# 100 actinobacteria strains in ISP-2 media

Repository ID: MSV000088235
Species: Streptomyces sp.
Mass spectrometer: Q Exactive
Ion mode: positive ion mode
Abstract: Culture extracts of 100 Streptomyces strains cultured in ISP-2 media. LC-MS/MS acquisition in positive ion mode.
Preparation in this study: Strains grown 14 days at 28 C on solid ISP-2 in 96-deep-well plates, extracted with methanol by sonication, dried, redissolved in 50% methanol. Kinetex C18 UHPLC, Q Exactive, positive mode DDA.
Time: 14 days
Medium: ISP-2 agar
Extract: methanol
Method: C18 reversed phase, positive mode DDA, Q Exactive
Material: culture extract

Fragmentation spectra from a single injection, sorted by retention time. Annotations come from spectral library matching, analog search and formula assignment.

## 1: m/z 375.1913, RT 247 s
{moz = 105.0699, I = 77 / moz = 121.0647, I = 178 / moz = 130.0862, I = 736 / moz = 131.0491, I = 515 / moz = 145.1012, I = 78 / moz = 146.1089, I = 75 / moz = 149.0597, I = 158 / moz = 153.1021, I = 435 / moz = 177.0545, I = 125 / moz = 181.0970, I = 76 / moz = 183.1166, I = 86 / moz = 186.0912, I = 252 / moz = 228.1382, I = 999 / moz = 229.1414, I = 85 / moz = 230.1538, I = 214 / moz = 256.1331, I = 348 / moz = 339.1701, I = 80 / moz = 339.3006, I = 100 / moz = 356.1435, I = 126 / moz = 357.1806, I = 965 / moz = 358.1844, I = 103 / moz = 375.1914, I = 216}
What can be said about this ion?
Composition C20H27N2O5+; not identified further. (p = 0.96).
Peak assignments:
  375.1914 C20H27N2O5+ (precursor)
  357.1806 C20H25N2O4+ (H2O lost)
  339.1701 C20H23N2O3+ (2 H2O lost)
  256.1331 C16H18NO2+
  230.1538 C15H20NO+
  228.1382 C15H18NO+
  186.0912 C12H12NO+
  183.1166 C14H15+
  181.0970 C9H13N2O2+
  177.0545 C10H9O3+
  153.1021 C8H13N2O+
  149.0597 C9H9O2+
  145.1012 C11H13+
  131.0491 C9H7O+
  130.0862 C6H12NO2+
  121.0647 C8H9O+
  105.0699 C8H9+

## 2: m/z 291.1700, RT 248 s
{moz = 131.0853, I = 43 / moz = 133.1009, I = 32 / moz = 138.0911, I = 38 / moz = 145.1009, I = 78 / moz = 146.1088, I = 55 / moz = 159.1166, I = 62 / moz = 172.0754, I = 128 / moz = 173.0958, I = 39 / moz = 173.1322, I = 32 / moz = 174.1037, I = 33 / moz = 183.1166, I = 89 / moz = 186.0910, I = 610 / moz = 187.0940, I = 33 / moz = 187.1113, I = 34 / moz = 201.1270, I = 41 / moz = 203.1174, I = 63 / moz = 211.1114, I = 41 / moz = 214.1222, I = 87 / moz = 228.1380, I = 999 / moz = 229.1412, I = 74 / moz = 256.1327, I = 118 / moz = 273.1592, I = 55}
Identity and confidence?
Level 3: C16H22N2O3 | [M+H]+ | Phthoxazolin or isomer | CC(=CC=CC=CCc1cnco1)C(O)C(C)(C)C(N)=O.
Peak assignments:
  273.1592 C16H21N2O2+ (H2O lost)
  256.1327 C16H18NO2+ (H2O + NH3 lost)
  228.1380 C15H18NO+ (CH5NO2 lost)
  214.1222 C14H16NO+ (C2H7NO2 lost)
  203.1174 C12H15N2O+ (C4H8O2 lost)
  186.0910 C12H12NO+
  183.1166 C14H15+
  173.1322 C13H17+
  172.0754 C11H10NO+
  159.1166 C12H15+
  145.1009 C11H13+
  133.1009 C10H13+
  131.0853 C10H11+

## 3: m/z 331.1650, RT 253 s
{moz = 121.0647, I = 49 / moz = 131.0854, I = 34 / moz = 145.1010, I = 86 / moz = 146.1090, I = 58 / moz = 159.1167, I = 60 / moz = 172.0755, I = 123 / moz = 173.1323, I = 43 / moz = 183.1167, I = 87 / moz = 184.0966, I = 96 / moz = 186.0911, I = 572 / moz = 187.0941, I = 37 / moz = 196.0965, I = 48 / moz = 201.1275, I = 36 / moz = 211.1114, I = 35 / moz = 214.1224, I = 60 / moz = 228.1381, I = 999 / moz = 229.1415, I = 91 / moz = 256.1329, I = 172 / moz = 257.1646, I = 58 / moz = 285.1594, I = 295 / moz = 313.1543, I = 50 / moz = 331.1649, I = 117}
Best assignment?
C18H23N2O4+; most likely C18H22N2O4 as [M+H]+. No structure assigned. (p = 0.85).
Peak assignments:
  331.1649 C18H23N2O4+ (precursor)
  313.1543 C18H21N2O3+ (H2O lost)
  285.1594 C17H21N2O2+ (CH2O2 lost)
  257.1646 C16H21N2O+ (C2H2O3 lost)
  256.1329 C16H18NO2+ (C2H5NO2 lost)
  228.1381 C15H18NO+
  214.1224 C14H16NO+
  196.0965 C10H14NO3+
  186.0911 C12H12NO+
  184.0966 C9H14NO3+
  183.1167 C14H15+
  173.1323 C13H17+
  172.0755 C11H10NO+
  159.1167 C12H15+
  145.1010 C11H13+
  121.0647 C8H9O+

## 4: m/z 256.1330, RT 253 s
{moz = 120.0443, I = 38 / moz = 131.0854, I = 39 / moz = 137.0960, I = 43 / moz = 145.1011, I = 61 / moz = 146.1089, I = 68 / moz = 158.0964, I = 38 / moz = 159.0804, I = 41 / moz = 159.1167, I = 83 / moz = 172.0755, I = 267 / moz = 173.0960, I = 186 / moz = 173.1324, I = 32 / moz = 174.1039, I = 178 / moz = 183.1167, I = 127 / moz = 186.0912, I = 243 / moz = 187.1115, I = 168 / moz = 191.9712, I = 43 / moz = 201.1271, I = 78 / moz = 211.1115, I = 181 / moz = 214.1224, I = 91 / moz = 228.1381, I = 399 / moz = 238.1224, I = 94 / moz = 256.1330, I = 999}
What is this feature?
Composition C16H18NO2+; not identified further. (p = 1.00).
Peak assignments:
  256.1330 C16H18NO2+ (precursor)
  238.1224 C16H16NO+ (H2O lost)
  228.1381 C15H18NO+ (CO lost)
  214.1224 C14H16NO+ (C2H2O lost)
  211.1115 C15H15O+ (CH3NO lost)
  187.1115 C13H15O+ (C3H3NO lost)
  186.0912 C12H12NO+ (C4H6O lost)
  183.1167 C14H15+ (C2H3NO2 lost)
  174.1039 C12H14O+•
  173.1324 C13H17+ (C3HNO2 lost)
  173.0960 C12H13O+ (C4H5NO lost)
  172.0755 C11H10NO+ (C5H8O lost)
  159.1167 C12H15+ (C4H3NO2 lost)
  159.0804 C11H11O+ (C5H7NO lost)
  158.0964 C11H12N+ (C5H6O2 lost)
  146.1089 C11H14+•
  145.1011 C11H13+
  137.0960 C9H13O+
  131.0854 C10H11+
  120.0443 C7H6NO+

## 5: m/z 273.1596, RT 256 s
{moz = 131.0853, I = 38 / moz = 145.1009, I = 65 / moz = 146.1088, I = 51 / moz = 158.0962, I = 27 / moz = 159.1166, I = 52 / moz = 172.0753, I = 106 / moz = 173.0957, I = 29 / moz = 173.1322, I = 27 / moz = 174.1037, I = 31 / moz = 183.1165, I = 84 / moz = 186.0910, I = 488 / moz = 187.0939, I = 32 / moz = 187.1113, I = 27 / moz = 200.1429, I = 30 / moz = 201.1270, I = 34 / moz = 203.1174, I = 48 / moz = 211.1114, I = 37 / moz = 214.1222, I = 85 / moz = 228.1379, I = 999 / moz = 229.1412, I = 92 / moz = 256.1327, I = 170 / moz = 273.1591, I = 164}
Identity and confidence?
Composition C16H21N2O2+; not identified further. (p = 1.00).
Peak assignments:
  273.1591 C16H21N2O2+ (precursor)
  256.1327 C16H18NO2+ (NH3 lost)
  228.1379 C15H18NO+ (CH3NO lost)
  214.1222 C14H16NO+ (C2H5NO lost)
  203.1174 C12H15N2O+ (C4H6O lost)
  186.0910 C12H12NO+ (C4H9NO lost)
  183.1165 C14H15+ (C2H6N2O2 lost)
  172.0753 C11H10NO+
  159.1166 C12H15+
  145.1009 C11H13+

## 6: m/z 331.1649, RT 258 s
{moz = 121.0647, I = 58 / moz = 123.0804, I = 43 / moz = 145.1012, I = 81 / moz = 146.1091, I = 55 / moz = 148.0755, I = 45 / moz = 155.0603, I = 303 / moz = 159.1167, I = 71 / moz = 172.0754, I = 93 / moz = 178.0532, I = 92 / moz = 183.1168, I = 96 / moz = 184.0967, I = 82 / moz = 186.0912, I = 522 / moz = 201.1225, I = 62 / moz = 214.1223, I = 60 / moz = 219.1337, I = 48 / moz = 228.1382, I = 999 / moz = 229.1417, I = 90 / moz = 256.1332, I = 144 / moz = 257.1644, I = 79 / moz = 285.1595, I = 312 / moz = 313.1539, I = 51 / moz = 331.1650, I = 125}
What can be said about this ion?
C18H23N2O4+; most likely C18H22N2O4 as [M+H]+. No structure assigned. (p = 0.83).
Peak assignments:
  331.1650 C18H23N2O4+ (precursor)
  313.1539 C18H21N2O3+ (H2O lost)
  285.1595 C17H21N2O2+ (CH2O2 lost)
  257.1644 C16H21N2O+ (C2H2O3 lost)
  256.1332 C16H18NO2+ (C2H5NO2 lost)
  228.1382 C15H18NO+
  214.1223 C14H16NO+
  186.0912 C12H12NO+
  184.0967 C9H14NO3+
  183.1168 C14H15+
  172.0754 C11H10NO+
  159.1167 C12H15+
  155.0603 C10H7N2+
  148.0755 C9H10NO+
  145.1012 C11H13+
  123.0804 C8H11O+
  121.0647 C8H9O+

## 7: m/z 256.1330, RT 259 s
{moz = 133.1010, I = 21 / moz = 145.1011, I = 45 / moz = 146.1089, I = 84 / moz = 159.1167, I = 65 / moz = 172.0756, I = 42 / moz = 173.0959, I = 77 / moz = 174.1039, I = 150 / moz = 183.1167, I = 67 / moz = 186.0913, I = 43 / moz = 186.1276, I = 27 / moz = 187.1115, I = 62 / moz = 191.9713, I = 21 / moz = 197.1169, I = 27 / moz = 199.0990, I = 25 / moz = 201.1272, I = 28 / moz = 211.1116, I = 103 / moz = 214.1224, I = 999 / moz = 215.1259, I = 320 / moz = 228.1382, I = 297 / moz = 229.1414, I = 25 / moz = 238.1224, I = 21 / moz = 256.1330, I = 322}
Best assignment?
Composition C16H18NO2+; not identified further. (p = 0.97).
Peak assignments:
  256.1330 C16H18NO2+ (precursor)
  228.1382 C15H18NO+ (CO lost)
  214.1224 C14H16NO+ (C2H2O lost)
  211.1116 C15H15O+ (CH3NO lost)
  187.1115 C13H15O+ (C3H3NO lost)
  186.0913 C12H12NO+ (C4H6O lost)
  183.1167 C14H15+ (C2H3NO2 lost)
  174.1039 C12H14O+•
  173.0959 C12H13O+ (C4H5NO lost)
  172.0756 C11H10NO+ (C5H8O lost)
  159.1167 C12H15+ (C4H3NO2 lost)
  145.1011 C11H13+

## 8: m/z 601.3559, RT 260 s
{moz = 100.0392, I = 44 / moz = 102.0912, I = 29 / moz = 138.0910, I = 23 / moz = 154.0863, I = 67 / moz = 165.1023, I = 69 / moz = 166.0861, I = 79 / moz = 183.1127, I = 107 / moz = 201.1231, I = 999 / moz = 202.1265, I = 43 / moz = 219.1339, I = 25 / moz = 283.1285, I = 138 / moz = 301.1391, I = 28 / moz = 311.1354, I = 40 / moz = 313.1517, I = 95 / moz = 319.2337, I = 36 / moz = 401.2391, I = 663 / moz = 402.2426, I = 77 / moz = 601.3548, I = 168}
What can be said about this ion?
Neutral formula C27H48N6O9 ([M+H]+); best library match deferrioxamine E, SMILES O=C1CCC(=O)N(O)CCCCCNC(=O)CCC(=O)N(O)CCCCCNC(=O)CCC(=O)N(O)CCCCCN1. (Phenylpropanoids and polyketides / Macrolactams).
Peak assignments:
  601.3548 C27H49N6O9+ (precursor)
  401.2391 C18H33N4O6+
  319.2337 C14H31N4O4+
  301.1391 C13H21N2O6+
  283.1285 C13H19N2O5+
  219.1339 C9H19N2O4+
  183.1127 C9H15N2O2+
  166.0861 C9H12NO2+
  165.1023 C9H13N2O+
  154.0863 C8H12NO2+
  138.0910 C8H12NO+
  102.0912 C5H12NO+
  100.0392 C4H6NO2+
